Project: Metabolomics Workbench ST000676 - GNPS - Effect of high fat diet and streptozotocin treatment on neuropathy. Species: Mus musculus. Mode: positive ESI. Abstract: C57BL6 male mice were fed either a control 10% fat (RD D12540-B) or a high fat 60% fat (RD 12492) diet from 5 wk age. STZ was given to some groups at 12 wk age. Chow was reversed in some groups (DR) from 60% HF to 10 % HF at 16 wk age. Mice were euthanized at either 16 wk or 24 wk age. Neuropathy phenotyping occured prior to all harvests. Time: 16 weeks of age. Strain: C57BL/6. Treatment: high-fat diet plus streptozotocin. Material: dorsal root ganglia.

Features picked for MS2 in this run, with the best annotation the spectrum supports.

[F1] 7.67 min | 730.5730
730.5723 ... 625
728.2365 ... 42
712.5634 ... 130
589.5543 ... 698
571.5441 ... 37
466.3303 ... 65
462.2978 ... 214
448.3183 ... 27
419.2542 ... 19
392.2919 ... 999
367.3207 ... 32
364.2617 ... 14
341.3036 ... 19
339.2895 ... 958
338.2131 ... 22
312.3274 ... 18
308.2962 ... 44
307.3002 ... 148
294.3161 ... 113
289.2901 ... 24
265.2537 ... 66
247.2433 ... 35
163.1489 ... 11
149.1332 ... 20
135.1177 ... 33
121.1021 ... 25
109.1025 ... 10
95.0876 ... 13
Ion C41H81NO7P+, likely [M+H]+ of C41H80NO7P; structure open.
Fragment ions: 265.2537 = C18H33O+; 294.3161 = C20H40N+; 307.3002 = C21H39O+; 308.2962 = C20H38NO+; 339.2895 = C21H39O3+; 462.2978 = C23H45NO6P+; 466.3303 = C23H49NO6P+; 589.5543 = C39H73O3+; 712.5634 = C41H79NO6P+; 730.5723 = C41H81NO7P+ (precursor)

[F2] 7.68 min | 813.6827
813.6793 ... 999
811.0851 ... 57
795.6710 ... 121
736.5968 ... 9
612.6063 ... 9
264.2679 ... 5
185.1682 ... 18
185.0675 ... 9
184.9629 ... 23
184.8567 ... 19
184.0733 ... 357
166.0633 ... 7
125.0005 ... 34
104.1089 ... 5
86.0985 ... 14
sphingomyelin; SM 42:2;O2; C47H93N2O6P; [M+H]+.
Fragment ions: 125.0005 = C2H6O4P+; 184.0733 = C5H15NO4P+; 795.6710 = C47H92N2O5P+; 813.6793 = C47H94N2O6P+ (precursor)

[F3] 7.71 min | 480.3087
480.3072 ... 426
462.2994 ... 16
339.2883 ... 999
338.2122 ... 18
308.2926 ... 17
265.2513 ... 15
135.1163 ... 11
lysophosphatidylethanolamine; LPE 18:1; C23H46NO7P; [M+H]+.
Fragment ions: 339.2883 = C21H39O3+; 480.3072 = C23H47NO7P+ (precursor)

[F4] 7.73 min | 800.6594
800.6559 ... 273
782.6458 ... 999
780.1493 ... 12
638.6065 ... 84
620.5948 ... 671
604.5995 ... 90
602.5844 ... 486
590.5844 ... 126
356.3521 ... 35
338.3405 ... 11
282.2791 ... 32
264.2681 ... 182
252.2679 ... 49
Ion C46H90NO9+, likely [M+H]+ of C46H89NO9; structure open. Class: Fatty Acyls.
Fragment ions: 252.2679 = C17H34N+; 264.2681 = C18H34N+; 590.5844 = C39H76NO2+; 602.5844 = C40H76NO2+; 604.5995 = C40H78NO2+; 620.5948 = C40H78NO3+; 638.6065 = C40H80NO4+; 782.6458 = C46H88NO8+; 800.6559 = C46H90NO9+ (precursor)

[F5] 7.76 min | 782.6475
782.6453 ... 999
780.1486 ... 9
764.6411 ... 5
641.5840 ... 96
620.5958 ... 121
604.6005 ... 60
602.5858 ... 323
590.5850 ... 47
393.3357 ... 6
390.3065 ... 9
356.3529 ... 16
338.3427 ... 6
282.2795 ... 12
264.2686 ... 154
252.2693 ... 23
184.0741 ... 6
HexCer 18:1;O2/22:1, C46H87NO8, [M+H]+; hexosylceramide by its class-specific fragments. Double-bond positions are not determined. Possibly an in-source product of F4.
Fragment ions: 252.2693 = C17H34N+; 264.2686 = C18H34N+; 356.3529 = C22H46NO2+; 590.5850 = C39H76NO2+; 602.5858 = C40H76NO2+; 604.6005 = C40H78NO2+; 620.5958 = C40H78NO3+; 641.5840 = C43H77O3+; 782.6453 = C46H88NO8+ (precursor)

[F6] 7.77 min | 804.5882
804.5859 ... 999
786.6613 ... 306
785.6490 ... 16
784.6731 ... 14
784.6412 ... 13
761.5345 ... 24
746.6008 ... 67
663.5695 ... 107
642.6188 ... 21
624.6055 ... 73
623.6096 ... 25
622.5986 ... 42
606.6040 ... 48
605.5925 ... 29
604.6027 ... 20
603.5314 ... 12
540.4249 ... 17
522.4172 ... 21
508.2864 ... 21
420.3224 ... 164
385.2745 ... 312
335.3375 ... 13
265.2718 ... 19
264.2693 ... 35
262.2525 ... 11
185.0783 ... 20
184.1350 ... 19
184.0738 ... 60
Composition C47H83NO7P+; not identified further. Class: Glycerophospholipids.
Fragment ions: 184.0738 = C5H15NO4P+; 264.2693 = C18H34N+; 420.3224 = C22H47NO4P+; 508.2864 = C27H43NO6P+; 604.6027 = C40H78NO2+; 623.6096 = C44H79O+; 642.6188 = C43H80NO2+; 804.5859 = C47H83NO7P+ (precursor)

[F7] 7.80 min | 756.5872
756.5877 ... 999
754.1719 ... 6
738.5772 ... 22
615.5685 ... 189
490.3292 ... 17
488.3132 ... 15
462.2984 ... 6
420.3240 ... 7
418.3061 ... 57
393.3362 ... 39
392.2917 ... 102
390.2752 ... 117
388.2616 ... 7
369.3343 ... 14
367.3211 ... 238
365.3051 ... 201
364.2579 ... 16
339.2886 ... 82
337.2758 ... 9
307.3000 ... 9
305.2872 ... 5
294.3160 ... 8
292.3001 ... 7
Ion C43H83NO7P+, likely [M+H]+ of C43H82NO7P; structure open.
Fragment ions: 339.2886 = C21H39O3+; 365.3051 = C23H41O3+; 367.3211 = C23H43O3+; 369.3343 = C23H45O3+; 390.2752 = C20H41NO4P+; 392.2917 = C20H43NO4P+; 393.3362 = C25H45O3+; 418.3061 = C22H45NO4P+; 488.3132 = C25H47NO6P+; 490.3292 = C25H49NO6P+; 615.5685 = C41H75O3+; 738.5772 = C43H81NO6P+; 756.5877 = C43H83NO7P+ (precursor)

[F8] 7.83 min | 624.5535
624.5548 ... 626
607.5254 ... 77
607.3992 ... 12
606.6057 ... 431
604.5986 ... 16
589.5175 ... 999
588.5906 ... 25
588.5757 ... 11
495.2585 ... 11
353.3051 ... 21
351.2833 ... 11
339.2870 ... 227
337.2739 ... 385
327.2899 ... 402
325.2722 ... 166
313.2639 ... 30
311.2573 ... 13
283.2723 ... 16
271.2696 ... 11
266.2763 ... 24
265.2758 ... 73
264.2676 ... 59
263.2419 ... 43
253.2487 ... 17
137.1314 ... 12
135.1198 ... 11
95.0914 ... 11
DG 35:2, C38H70O5, [M+NH4]+; diacylglycerol by its class-specific fragments.
Fragment ions: 264.2676 = C18H34N+; 325.2722 = C20H37O3+; 327.2899 = C20H39O3+; 337.2739 = C21H37O3+; 339.2870 = C21H39O3+; 589.5175 = C38H69O4+; 607.5254 = C38H71O5+; 624.5548 = C38H74NO5+ (precursor)

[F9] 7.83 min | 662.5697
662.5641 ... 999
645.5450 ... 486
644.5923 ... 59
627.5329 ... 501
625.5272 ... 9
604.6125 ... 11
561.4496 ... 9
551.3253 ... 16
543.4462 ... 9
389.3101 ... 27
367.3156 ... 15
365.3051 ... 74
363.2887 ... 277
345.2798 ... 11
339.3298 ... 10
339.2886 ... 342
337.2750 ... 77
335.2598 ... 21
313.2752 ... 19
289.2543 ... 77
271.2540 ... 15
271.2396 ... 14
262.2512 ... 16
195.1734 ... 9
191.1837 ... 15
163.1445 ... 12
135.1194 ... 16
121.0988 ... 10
Head-group and chain ions give diacylglycerol: DG 18:1_20:3, C41H72O5, [M+NH4]+.
Fragment ions: 289.2543 = C20H33O+; 335.2598 = C21H35O3+; 337.2750 = C21H37O3+; 339.2886 = C21H39O3+; 363.2887 = C23H39O3+; 365.3051 = C23H41O3+; 627.5329 = C41H71O4+; 645.5450 = C41H73O5+

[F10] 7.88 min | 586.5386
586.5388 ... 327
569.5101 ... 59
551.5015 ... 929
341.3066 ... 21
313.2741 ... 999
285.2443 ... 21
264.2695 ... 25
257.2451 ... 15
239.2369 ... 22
Level 3: DG 16:0_16:0 | C35H68O5 | [M+NH4]+.
Fragment ions: 313.2741 = C19H37O3+; 551.5015 = C35H67O4+; 569.5101 = C35H69O5+; 586.5388 = C35H72NO5+ (precursor)

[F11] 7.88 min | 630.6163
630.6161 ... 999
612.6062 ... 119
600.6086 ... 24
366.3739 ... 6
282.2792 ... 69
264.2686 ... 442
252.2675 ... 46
Composition C42H80NO2+; not identified further.
Fragment ions: 252.2675 = C17H34N+; 264.2686 = C18H34N+; 282.2792 = C18H36NO+; 600.6086 = C41H78NO+; 612.6062 = C42H78NO+; 630.6161 = C42H80NO2+ (precursor)

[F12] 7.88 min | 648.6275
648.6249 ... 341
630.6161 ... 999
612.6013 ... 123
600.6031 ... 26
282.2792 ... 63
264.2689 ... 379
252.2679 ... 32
ceramide; Cer 18:1;O2/24:1; C42H81NO3; [M+H]+.
Fragment ions: 264.2689 = C18H34N+; 282.2792 = C18H36NO+; 630.6161 = C42H80NO2+; 648.6249 = C42H82NO3+ (precursor)

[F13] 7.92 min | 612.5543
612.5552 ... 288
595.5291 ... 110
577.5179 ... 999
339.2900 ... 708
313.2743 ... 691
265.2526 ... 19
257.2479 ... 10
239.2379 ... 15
Lipid: DG 16:0_18:1 (C37H70O5, [M+NH4]+).
Fragment ions: 313.2743 = C19H37O3+; 339.2900 = C21H39O3+; 577.5179 = C37H69O4+; 595.5291 = C37H71O5+; 612.5552 = C37H74NO5+ (precursor)

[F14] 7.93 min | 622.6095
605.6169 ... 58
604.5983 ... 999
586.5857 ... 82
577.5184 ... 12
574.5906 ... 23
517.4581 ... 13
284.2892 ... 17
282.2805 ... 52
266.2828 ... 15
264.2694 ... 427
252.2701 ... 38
[M+H]+ of Cer 18:1;O2/22:0, C40H79NO3 (rule-based lipid annotation).
Fragment ions: 264.2694 = C18H34N+; 282.2805 = C18H36NO+; 604.5983 = C40H78NO2+

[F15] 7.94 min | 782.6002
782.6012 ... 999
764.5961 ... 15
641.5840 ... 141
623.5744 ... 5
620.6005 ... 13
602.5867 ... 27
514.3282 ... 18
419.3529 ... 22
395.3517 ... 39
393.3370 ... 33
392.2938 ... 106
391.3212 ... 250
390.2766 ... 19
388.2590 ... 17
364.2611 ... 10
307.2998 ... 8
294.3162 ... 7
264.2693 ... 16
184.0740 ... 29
Composition C45H85NO7P+; not identified further. Class: Glycerophospholipids.
Fragment ions: 184.0740 = C5H15NO4P+; 264.2693 = C18H34N+; 388.2590 = C20H39NO4P+; 391.3212 = C25H43O3+; 393.3370 = C25H45O3+; 395.3517 = C25H47O3+; 419.3529 = C27H47O3+; 514.3282 = C27H49NO6P+; 602.5867 = C40H76NO2+; 620.6005 = C40H78NO3+; 641.5840 = C43H77O3+; 764.5961 = C45H83NO6P+; 782.6012 = C45H85NO7P+ (precursor)

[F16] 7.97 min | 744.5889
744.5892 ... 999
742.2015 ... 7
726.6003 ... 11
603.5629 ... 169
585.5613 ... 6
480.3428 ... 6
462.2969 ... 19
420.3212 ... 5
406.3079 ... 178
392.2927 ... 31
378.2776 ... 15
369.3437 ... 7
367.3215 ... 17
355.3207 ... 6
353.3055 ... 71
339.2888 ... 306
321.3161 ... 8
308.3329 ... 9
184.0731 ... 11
Ion C42H83NO7P+, likely [M+H]+ of C42H82NO7P; structure open. Class: Glycerophospholipids.
Fragment ions: 339.2888 = C21H39O3+; 353.3055 = C22H41O3+; 367.3215 = C23H43O3+; 462.2969 = C23H45NO6P+; 744.5892 = C42H83NO7P+ (precursor)

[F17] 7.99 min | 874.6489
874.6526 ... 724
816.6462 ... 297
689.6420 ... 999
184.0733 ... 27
Ion C48H93NO10P+, likely [M+H]+ of C48H92NO10P; structure open. Class: Glycerophospholipids.
Fragment ions: 816.6462 = C46H91NO8P+; 874.6526 = C48H93NO10P+ (precursor)

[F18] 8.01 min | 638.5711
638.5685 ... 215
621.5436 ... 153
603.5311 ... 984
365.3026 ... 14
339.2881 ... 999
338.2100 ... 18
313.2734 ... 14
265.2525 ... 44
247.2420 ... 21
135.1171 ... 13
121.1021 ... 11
diacylglycerol; DG 18:1_18:1; C39H72O5; [M+NH4]+.
Fragment ions: 265.2525 = C18H33O+; 339.2881 = C21H39O3+; 603.5311 = C39H71O4+; 621.5436 = C39H73O5+; 638.5685 = C39H76NO5+ (precursor)

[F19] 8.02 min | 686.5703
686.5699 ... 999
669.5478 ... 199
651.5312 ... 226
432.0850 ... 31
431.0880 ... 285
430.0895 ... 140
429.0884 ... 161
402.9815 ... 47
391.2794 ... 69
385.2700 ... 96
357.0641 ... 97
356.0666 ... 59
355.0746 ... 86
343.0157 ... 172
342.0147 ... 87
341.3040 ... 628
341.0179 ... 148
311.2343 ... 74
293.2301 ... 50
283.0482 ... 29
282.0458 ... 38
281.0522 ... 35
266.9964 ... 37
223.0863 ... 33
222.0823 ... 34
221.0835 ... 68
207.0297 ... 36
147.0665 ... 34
diacylglycerol; DG 18:0_22:6; C43H72O5; [M+NH4]+.
Fragment ions: 147.0665 = C6H11O4+; 207.0297 = C10H7O5+; 293.2301 = C15H33O5+; 341.3040 = C21H41O3+; 651.5312 = C43H71O4+; 669.5478 = C43H73O5+; 686.5699 = C43H76NO5+ (precursor)

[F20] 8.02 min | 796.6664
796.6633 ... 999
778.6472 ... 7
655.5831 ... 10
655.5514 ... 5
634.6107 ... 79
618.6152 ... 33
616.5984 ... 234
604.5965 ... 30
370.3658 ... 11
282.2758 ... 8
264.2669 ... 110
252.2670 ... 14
hexosylceramide; HexCer 18:1;O2/23:1; C47H89NO8; [M+H]+. Double-bond positions are not determined.
Fragment ions: 252.2670 = C17H34N+; 264.2669 = C18H34N+; 370.3658 = C23H48NO2+; 616.5984 = C41H78NO2+; 618.6152 = C41H80NO2+; 634.6107 = C41H80NO3+; 655.5831 = C40H79O6+; 796.6633 = C47H90NO8+ (precursor)

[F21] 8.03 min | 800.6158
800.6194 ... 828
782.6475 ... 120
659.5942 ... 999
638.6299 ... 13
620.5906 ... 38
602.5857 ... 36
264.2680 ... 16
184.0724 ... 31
PE 40:2, C45H86NO8P, [M+H]+; phosphatidylethanolamine by its class-specific fragments.
Fragment ions: 659.5942 = C43H79O4+; 800.6194 = C45H87NO8P+ (precursor)

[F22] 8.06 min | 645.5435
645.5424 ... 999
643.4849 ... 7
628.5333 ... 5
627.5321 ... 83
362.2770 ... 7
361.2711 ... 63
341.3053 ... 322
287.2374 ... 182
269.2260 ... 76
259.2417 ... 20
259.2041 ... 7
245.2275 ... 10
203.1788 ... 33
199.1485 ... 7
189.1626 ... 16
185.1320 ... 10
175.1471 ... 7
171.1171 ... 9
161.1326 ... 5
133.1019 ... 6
Composition C41H73O5+; not identified further. Class: Glycerolipids.
Fragment ions: 189.1626 = C14H21+; 203.1788 = C15H23+; 259.2417 = C19H31+; 269.2260 = C20H29+; 287.2374 = C20H31O+; 341.3053 = C21H41O3+; 361.2711 = C23H37O3+; 627.5321 = C41H71O4+; 645.5424 = C41H73O5+ (precursor)
